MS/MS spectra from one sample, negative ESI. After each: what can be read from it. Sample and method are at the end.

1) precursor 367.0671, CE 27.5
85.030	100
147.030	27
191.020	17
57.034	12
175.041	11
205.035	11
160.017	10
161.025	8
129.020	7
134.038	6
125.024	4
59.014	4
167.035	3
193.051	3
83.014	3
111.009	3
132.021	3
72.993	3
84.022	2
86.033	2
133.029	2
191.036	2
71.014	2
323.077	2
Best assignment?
C16H15O10-; most likely C16H16O10 as [M-H]-. No structure assigned. (p = 0.97).
Peak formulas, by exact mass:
- 57.034: C3H5O-
- 85.030: C4H5O2-
- 129.020: C5H5O4-
- 147.030: C5H7O5-
- 161.025: C9H5O3-
- 175.041: C10H7O3-
- 191.020: C6H7O7-
- 205.035: C7H9O7-
Possible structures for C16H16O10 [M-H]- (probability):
- COc1cc(C=CC(=O)OC(C(=O)O)C2OC(=O)C(O)C2O)ccc1O (in silico), p=0.05
- COc1cc(C=CC(=O)OC(=O)CC(O)(CC(=O)O)C(=O)O)ccc1O, p=0.04
- COc1cc(C=CC(=O)OC2C(O)C(=O)OC2C(O)C(=O)O)ccc1O (in silico), p=0.03
- not listed, p=0.88

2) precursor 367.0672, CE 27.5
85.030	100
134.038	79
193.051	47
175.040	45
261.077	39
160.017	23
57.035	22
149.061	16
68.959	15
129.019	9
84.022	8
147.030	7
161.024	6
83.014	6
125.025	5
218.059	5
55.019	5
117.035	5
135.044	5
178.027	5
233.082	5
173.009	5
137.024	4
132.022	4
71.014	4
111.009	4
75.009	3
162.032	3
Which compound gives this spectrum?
C16H15O10-; most likely C16H16O10 as [M-H]-. No structure assigned. (p = 0.97).
Peak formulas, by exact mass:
- 55.019: C3H3O-
- 57.035: C3H5O-
- 83.014: C4H3O2-
- 85.030: C4H5O2-
- 117.035: C8H5O-
- 125.025: C6H5O3-
- 129.019: C5H5O4-
- 134.038: C8H6O2-•
- 135.044: C8H7O2-
- 137.024: C7H5O3-
- 147.030: C5H7O5-
- 149.061: C9H9O2-
- 161.024: C9H5O3-
- 173.009: C6H5O6-
- 175.040: C10H7O3-
- 193.051: C10H9O4-
- 233.082: C13H13O4-
- 261.077: C14H13O5-
Possible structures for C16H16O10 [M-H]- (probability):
- COc1cc(C=CC(=O)OC(C(=O)O)C2OC(=O)C(O)C2O)ccc1O (in silico), p=0.05
- COc1cc(C=CC(=O)OC(=O)CC(O)(CC(=O)O)C(=O)O)ccc1O, p=0.04
- COc1cc(C=CC(=O)OC2C(O)C(=O)OC2C(O)C(=O)O)ccc1O (in silico), p=0.03
- not listed, p=0.88

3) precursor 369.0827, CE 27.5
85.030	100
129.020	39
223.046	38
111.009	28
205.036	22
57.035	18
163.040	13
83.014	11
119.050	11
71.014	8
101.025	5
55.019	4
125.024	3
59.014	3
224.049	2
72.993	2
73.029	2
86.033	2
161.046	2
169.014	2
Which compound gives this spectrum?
C16H17O10-; most likely C16H18O10 as [M-H]-. No structure assigned. (p = 1.00).
Peak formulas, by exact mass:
- 55.019: C3H3O-
- 57.035: C3H5O-
- 71.014: C3H3O2-
- 83.014: C4H3O2-
- 85.030: C4H5O2-
- 101.025: C4H5O3-
- 111.009: C5H3O3-
- 119.050: C8H7O-
- 129.020: C5H5O4-
- 163.040: C9H7O3-
- 205.036: C7H9O7-
- 223.046: C7H11O8-
Possible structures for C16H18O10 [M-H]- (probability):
- COC(C(O)C(=O)O)C(O)C(OC(=O)C=Cc1ccc(O)cc1)C(=O)O (in silico), p=0.09
- COC(C(OC(=O)C=Cc1ccc(O)cc1)C(=O)O)C(O)C(O)C(=O)O (in silico), p=0.04
- not listed, p=0.87

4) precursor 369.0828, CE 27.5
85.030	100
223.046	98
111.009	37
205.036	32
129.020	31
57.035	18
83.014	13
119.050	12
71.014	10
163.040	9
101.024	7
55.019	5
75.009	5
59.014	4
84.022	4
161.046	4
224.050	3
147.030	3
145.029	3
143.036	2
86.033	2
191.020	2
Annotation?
C16H17O10-; most likely C16H18O10 as [M-H]-. No structure assigned. (p = 1.00).
Peak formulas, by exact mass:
- 55.019: C3H3O-
- 57.035: C3H5O-
- 59.014: C2H3O2-
- 71.014: C3H3O2-
- 75.009: C2H3O3-
- 83.014: C4H3O2-
- 85.030: C4H5O2-
- 101.024: C4H5O3-
- 111.009: C5H3O3-
- 119.050: C8H7O-
- 129.020: C5H5O4-
- 163.040: C9H7O3-
- 205.036: C7H9O7-
- 223.046: C7H11O8-
Possible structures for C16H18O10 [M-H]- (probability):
- COC(C(O)C(=O)O)C(O)C(OC(=O)C=Cc1ccc(O)cc1)C(=O)O (in silico), p=0.09
- COC(C(OC(=O)C=Cc1ccc(O)cc1)C(=O)O)C(O)C(O)C(=O)O (in silico), p=0.04
- not listed, p=0.87

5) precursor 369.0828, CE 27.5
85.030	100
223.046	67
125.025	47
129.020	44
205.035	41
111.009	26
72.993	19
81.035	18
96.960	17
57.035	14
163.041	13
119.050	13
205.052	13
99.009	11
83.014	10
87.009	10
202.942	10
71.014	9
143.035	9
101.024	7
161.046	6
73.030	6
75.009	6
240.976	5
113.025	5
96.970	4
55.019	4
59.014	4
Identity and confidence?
C16H17O10-; most likely C16H18O10 as [M-H]-. No structure assigned. (p = 0.95).
Peak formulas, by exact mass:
- 57.035: C3H5O-
- 71.014: C3H3O2-
- 72.993: C2HO3-
- 73.030: C3H5O2-
- 75.009: C2H3O3-
- 81.035: C5H5O-
- 83.014: C4H3O2-
- 85.030: C4H5O2-
- 87.009: C3H3O3-
- 99.009: C4H3O3-
- 101.024: C4H5O3-
- 111.009: C5H3O3-
- 113.025: C5H5O3-
- 119.050: C8H7O-
- 125.025: C6H5O3-
- 129.020: C5H5O4-
- 143.035: C6H7O4-
- 161.046: C6H9O5-
- 163.041: C9H7O3-
- 205.035: C7H9O7-
- 205.052: C11H9O4-
- 223.046: C7H11O8-
Possible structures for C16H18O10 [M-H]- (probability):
- COC(C(O)C(=O)O)C(O)C(OC(=O)C=Cc1ccc(O)cc1)C(=O)O (in silico), p=0.09
- COC(C(OC(=O)C=Cc1ccc(O)cc1)C(=O)O)C(O)C(O)C(=O)O (in silico), p=0.04
- not listed, p=0.87

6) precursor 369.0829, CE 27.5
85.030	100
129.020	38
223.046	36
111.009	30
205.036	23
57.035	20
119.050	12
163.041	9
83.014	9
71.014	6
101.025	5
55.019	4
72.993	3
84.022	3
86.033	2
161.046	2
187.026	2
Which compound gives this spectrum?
C16H17O10-; most likely C16H18O10 as [M-H]-. No structure assigned. (p = 1.00).
Peak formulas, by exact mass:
- 55.019: C3H3O-
- 57.035: C3H5O-
- 71.014: C3H3O2-
- 83.014: C4H3O2-
- 85.030: C4H5O2-
- 101.025: C4H5O3-
- 111.009: C5H3O3-
- 119.050: C8H7O-
- 129.020: C5H5O4-
- 163.041: C9H7O3-
- 205.036: C7H9O7-
- 223.046: C7H11O8-
Possible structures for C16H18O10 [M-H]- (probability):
- COC(C(O)C(=O)O)C(O)C(OC(=O)C=Cc1ccc(O)cc1)C(=O)O (in silico), p=0.09
- COC(C(OC(=O)C=Cc1ccc(O)cc1)C(=O)O)C(O)C(O)C(=O)O (in silico), p=0.04
- not listed, p=0.87

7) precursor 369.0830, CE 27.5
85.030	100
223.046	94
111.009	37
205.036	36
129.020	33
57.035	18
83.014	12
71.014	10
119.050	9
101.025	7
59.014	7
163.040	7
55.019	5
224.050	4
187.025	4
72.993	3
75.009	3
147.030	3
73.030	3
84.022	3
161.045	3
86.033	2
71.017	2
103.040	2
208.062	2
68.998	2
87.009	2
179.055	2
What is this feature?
C16H17O10-; most likely C16H18O10 as [M-H]-. No structure assigned. (p = 1.00).
Peak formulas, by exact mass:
- 55.019: C3H3O-
- 57.035: C3H5O-
- 59.014: C2H3O2-
- 71.014: C3H3O2-
- 83.014: C4H3O2-
- 85.030: C4H5O2-
- 101.025: C4H5O3-
- 111.009: C5H3O3-
- 119.050: C8H7O-
- 129.020: C5H5O4-
- 163.040: C9H7O3-
- 205.036: C7H9O7-
- 223.046: C7H11O8-
Possible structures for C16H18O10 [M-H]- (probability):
- COC(C(O)C(=O)O)C(O)C(OC(=O)C=Cc1ccc(O)cc1)C(=O)O (in silico), p=0.09
- COC(C(OC(=O)C=Cc1ccc(O)cc1)C(=O)O)C(O)C(O)C(=O)O (in silico), p=0.04
- not listed, p=0.87

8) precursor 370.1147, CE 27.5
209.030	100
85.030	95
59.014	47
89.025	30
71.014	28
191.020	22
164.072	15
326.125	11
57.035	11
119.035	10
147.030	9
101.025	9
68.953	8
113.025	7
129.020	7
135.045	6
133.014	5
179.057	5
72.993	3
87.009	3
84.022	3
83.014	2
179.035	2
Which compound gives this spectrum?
C16H20NO9-; most likely C16H21NO9 as [M-H]-. No structure assigned. (p = 0.95).
Peak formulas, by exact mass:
- 57.035: C3H5O-
- 59.014: C2H3O2-
- 71.014: C3H3O2-
- 85.030: C4H5O2-
- 89.025: C3H5O3-
- 101.025: C4H5O3-
- 113.025: C5H5O3-
- 119.035: C4H7O4-
- 129.020: C5H5O4-
- 133.014: C4H5O5-
- 135.045: C8H7O2-
- 147.030: C5H7O5-
- 164.072: C9H10NO2-
- 179.057: C6H11O6-
- 191.020: C6H7O7-
- 209.030: C6H9O8-
- 326.125: C15H20NO7- (CO2 lost)

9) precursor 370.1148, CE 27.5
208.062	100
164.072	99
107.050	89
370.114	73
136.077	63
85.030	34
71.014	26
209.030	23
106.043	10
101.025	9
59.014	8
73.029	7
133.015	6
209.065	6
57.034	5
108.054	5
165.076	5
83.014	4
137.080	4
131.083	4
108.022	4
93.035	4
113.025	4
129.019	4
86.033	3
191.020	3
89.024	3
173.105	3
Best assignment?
C16H20NO9-; most likely C16H21NO9 as [M-H]-. No structure assigned. (p = 0.98).
Peak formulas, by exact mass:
- 57.034: C3H5O-
- 59.014: C2H3O2-
- 71.014: C3H3O2-
- 73.029: C3H5O2-
- 83.014: C4H3O2-
- 85.030: C4H5O2-
- 101.025: C4H5O3-
- 106.043: C7H6O-•
- 107.050: C7H7O-
- 133.015: C4H5O5-
- 136.077: C8H10NO-
- 164.072: C9H10NO2-
- 208.062: C10H10NO4-
- 209.030: C6H9O8-
- 370.114: C16H20NO9- (precursor)
Possible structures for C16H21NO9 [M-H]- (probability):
- O=C(O)C(=O)NCCc1ccc(OC2OC(CO)C(O)C(O)C2O)cc1 (in silico), p=0.11
- not listed, p=0.89

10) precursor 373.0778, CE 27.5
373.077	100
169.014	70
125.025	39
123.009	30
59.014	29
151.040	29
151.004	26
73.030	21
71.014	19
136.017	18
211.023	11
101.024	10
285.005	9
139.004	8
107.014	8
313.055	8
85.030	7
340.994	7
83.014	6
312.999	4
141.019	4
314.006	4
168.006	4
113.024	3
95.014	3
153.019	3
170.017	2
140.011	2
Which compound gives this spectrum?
Composition C15H17O11-; not identified further. (p = 0.99).
Peak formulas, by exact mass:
- 59.014: C2H3O2-
- 71.014: C3H3O2-
- 73.030: C3H5O2-
- 83.014: C4H3O2-
- 85.030: C4H5O2-
- 95.014: C5H3O2-
- 101.024: C4H5O3-
- 113.024: C5H5O3-
- 125.025: C6H5O3-
- 136.017: C7H4O3-•
- 141.019: C6H5O4-
- 151.040: C8H7O3-
- 153.019: C7H5O4-
- 169.014: C7H5O5-
- 373.077: C15H17O11- (precursor)

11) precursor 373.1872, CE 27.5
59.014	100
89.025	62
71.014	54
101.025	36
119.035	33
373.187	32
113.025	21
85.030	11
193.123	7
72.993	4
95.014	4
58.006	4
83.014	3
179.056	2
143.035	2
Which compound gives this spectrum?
C18H30O8, seen as [M-H]-. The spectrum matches 2-[2-[(Z)-pent-2-enyl]-3-[3,4,5-trihydroxy-6-(hydroxymethyl)oxan-2-yl]oxycyclopentyl]acetic acid, CCC=CCC1C(CC(=O)O)CCC1OC1OC(CO)C(O)C(O)C1O (MSI level 2). Regioisomers cannot be ruled out by MS2. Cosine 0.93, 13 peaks.
Peak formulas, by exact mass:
- 59.014: C2H3O2-
- 71.014: C3H3O2-
- 72.993: C2HO3-
- 83.014: C4H3O2-
- 85.030: C4H5O2-
- 89.025: C3H5O3-
- 95.014: C5H3O2-
- 101.025: C4H5O3-
- 113.025: C5H5O3-
- 119.035: C4H7O4-
- 143.035: C6H7O4-
- 193.123: C12H17O2-
- 373.187: C18H29O8- (precursor)

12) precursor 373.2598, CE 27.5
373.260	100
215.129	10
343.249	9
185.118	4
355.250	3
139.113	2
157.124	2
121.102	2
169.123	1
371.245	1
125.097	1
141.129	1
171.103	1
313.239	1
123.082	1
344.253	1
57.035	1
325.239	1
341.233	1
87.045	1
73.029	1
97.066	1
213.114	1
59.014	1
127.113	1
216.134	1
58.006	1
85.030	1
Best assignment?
Composition C20H37O6-; not identified further. (p = 1.00).
Peak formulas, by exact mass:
- 57.035: C3H5O-
- 59.014: C2H3O2-
- 73.029: C3H5O2-
- 85.030: C4H5O2-
- 87.045: C4H7O2-
- 97.066: C6H9O-
- 121.102: C9H13-
- 123.082: C8H11O-
- 125.097: C8H13O-
- 127.113: C8H15O-
- 139.113: C9H15O-
- 141.129: C9H17O-
- 157.124: C9H17O2-
- 169.123: C10H17O2-
- 171.103: C9H15O3-
- 185.118: C10H17O3-
- 213.114: C11H17O4-
- 215.129: C11H19O4-
- 313.239: C18H33O4- (C2H4O2 lost)
- 325.239: C19H33O4- (CH4O2 lost)
- 341.233: C19H33O5- (CH4O lost)
- 343.249: C19H35O5- (CH2O lost)
- 355.250: C20H35O5- (H2O lost)
- 373.260: C20H37O6- (precursor)

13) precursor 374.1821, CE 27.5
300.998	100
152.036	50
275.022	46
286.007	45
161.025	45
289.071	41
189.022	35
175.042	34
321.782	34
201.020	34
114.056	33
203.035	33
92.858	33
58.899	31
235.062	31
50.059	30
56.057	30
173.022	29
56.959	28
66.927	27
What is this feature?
Not annotated.

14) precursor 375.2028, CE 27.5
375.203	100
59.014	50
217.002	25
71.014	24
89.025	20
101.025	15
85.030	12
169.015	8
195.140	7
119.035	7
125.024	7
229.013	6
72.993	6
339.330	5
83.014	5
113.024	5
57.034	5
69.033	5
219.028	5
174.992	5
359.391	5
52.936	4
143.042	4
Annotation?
C18H31O8-; most likely C18H32O8 as [M-H]-. No structure assigned. (p = 0.94).
Peak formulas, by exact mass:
- 57.034: C3H5O-
- 59.014: C2H3O2-
- 71.014: C3H3O2-
- 72.993: C2HO3-
- 83.014: C4H3O2-
- 85.030: C4H5O2-
- 89.025: C3H5O3-
- 101.025: C4H5O3-
- 113.024: C5H5O3-
- 119.035: C4H7O4-
- 125.024: C6H5O3-
- 169.015: C7H5O5-
- 195.140: C12H19O2-
- 375.203: C18H31O8- (precursor)
Possible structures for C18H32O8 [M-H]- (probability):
- O=C(O)CCCCCCCC=CCCOC1OC(CO)C(O)C(O)C1O, p=0.25
- not listed, p=0.75

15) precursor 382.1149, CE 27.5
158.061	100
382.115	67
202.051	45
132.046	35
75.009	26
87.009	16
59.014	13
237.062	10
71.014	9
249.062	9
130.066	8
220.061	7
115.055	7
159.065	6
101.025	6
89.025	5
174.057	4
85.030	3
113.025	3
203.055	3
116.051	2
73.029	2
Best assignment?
C17H20NO9-; most likely C17H21NO9 as [M-H]-. No structure assigned. (p = 1.00).
Peak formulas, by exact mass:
- 59.014: C2H3O2-
- 71.014: C3H3O2-
- 75.009: C2H3O3-
- 87.009: C3H3O3-
- 89.025: C3H5O3-
- 101.025: C4H5O3-
- 115.055: C9H7-
- 130.066: C9H8N-
- 132.046: C8H6NO-
- 158.061: C10H8NO-
- 202.051: C11H8NO3-
- 220.061: C11H10NO4-
- 237.062: C8H13O8-
- 249.062: C9H13O8-
- 382.115: C17H20NO9- (precursor)
Possible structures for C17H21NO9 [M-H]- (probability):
- O=C(O)C(Cc1c[nH]c2ccc(O)cc12)OC1OC(CO)C(O)C(O)C1O (in silico), p=0.09
- O=C(O)C(CC1C(=O)Nc2ccccc21)OC1OC(CO)C(O)C(O)C1O (in silico), p=0.03
- not listed, p=0.88

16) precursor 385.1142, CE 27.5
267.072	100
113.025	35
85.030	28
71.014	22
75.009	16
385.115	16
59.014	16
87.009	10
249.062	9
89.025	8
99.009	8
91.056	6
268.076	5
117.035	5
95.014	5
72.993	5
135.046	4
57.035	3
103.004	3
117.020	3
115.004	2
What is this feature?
C17H21O10-; most likely C17H22O10 as [M-H]-. No structure assigned. Likely class: Organooxygen compounds. (p = 0.99).
Peak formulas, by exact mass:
- 59.014: C2H3O2-
- 71.014: C3H3O2-
- 72.993: C2HO3-
- 75.009: C2H3O3-
- 85.030: C4H5O2-
- 87.009: C3H3O3-
- 89.025: C3H5O3-
- 91.056: C7H7-
- 95.014: C5H3O2-
- 99.009: C4H3O3-
- 113.025: C5H5O3-
- 117.035: C8H5O-
- 135.046: C8H7O2-
- 249.062: C9H13O8-
- 267.072: C9H15O9-
- 385.115: C17H21O10- (precursor)
Possible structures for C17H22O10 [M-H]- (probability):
- O=C(Cc1ccccc1)OCC(O)COC1OC(C(=O)O)C(O)C(O)C1O (in silico), p=0.12
- O=C(Cc1ccccc1)OCC(CO)OC1OC(C(=O)O)C(O)C(O)C1O (in silico), p=0.03
- not listed, p=0.85

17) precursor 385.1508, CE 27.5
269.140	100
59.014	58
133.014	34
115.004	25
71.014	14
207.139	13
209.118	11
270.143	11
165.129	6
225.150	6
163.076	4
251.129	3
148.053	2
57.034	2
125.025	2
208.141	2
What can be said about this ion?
Composition C18H25O9-; not identified further. (p = 0.96).
Peak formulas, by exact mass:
- 59.014: C2H3O2-
- 71.014: C3H3O2-
- 115.004: C4H3O4-
- 133.014: C4H5O5-
- 165.129: C11H17O-
- 207.139: C13H19O2-
- 209.118: C12H17O3-
- 225.150: C13H21O3-
- 269.140: C14H21O5-

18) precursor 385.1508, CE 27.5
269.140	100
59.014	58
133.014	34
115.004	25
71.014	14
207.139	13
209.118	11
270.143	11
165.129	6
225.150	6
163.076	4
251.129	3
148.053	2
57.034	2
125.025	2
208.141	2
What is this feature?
Composition C18H25O9-; not identified further. (p = 0.96).
Peak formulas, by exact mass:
- 59.014: C2H3O2-
- 71.014: C3H3O2-
- 115.004: C4H3O4-
- 133.014: C4H5O5-
- 165.129: C11H17O-
- 207.139: C13H19O2-
- 209.118: C12H17O3-
- 225.150: C13H21O3-
- 269.140: C14H21O5-

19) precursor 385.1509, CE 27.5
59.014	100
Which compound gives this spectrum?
Composition C18H25O9-; not identified further. (p = 0.98).
Peak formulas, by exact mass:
- 59.014: C2H3O2-

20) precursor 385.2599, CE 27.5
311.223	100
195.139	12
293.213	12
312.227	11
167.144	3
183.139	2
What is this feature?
Composition C21H37O6-; not identified further. Likely class: Fatty Acyls. (p = 1.00).
Peak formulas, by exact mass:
- 195.139: C12H19O2-
- 293.213: C18H29O3- (C3H8O3 lost)
- 311.223: C18H31O4- (C3H6O2 lost)

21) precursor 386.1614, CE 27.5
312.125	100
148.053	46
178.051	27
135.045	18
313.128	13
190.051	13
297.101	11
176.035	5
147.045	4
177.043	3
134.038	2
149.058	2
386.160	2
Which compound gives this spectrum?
Tentative composition C21H24NO6-. (p = 0.63).
Peak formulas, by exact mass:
- 135.045: C8H7O2-
- 148.053: C9H8O2-•
- 176.035: C9H6NO3-
- 178.051: C9H8NO3-
- 190.051: C10H8NO3-
- 297.101: C17H15NO4-•
- 312.125: C18H18NO4- (C3H6O2 lost)
- 386.160: C21H24NO6- (precursor)

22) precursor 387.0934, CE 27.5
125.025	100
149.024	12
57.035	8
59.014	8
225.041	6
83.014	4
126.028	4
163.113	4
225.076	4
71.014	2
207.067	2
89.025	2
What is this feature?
C16H19O11-; most likely C16H20O11 as [M-H]-. No structure assigned. (p = 0.98).
Peak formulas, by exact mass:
- 57.035: C3H5O-
- 59.014: C2H3O2-
- 83.014: C4H3O2-
- 125.025: C6H5O3-
- 149.024: C8H5O3-
- 225.041: C10H9O6-

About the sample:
Source given for the study: Persicaria chinensis
Acquired on: Q Exactive
Data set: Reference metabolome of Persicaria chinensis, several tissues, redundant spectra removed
